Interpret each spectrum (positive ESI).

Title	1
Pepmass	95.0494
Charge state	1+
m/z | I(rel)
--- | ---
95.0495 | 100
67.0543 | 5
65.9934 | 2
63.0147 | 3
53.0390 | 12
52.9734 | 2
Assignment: Composition C6H7O+; not identified further. RT 10.6 min. Energy setting: 30.
Annotated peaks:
- 95.0495 C6H7O+ precursor
- 67.0543 C5H7+
- 53.0390 C4H5+
Chance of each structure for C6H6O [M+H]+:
- 0.16 2-ethynylbut-3-enal, C#CC(C=C)C=O
- 0.03 2-methylpent-1-en-3-yn-1-one, CC#CC(C)=C=O
- 0.81 something else

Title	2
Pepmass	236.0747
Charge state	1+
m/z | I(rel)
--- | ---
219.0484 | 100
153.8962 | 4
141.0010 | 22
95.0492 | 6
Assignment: Best structure, with high confidence: Diphenylsulfone, O=S(=O)(c1ccccc1)c1ccccc1 (C12H10O2S, [M+NH4]+). Class: Benzene and substituted derivatives. RT 10.6 min. Energy setting: 30.
Annotated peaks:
- 219.0484 C12H11O2S+
- 141.0010 C6H5O2S+ (*S(=O)(=O)c1ccccc1)
- 95.0492 C6H7O+
Chance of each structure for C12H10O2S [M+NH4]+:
- 0.95 Diphenylsulfone, O=S(=O)(c1ccccc1)c1ccccc1
- 0.05 something else

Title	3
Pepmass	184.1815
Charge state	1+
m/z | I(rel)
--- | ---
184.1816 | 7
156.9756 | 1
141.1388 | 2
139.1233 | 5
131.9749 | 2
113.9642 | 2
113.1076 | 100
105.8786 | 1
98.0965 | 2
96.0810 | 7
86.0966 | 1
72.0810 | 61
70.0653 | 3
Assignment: Composition C10H22N3+; not identified further. RT 10.6 min. Energy setting: 30.
Annotated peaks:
- 184.1816 C10H22N3+ precursor
- 139.1233 C8H15N2+
- 113.1076 C6H13N2+
- 96.0810 C6H10N+
- 72.0810 C4H10N+

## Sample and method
Organism: Homo sapiens
Acquired on: Thermo Q Exactive Plus Orbitrap
Study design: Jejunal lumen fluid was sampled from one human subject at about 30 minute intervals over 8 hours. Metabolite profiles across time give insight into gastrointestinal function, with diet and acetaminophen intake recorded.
Method: HILIC, positive mode
Material: jejunum lumen supernatant
Time: time point 17
Run details: factor: Time point 17
Dataset: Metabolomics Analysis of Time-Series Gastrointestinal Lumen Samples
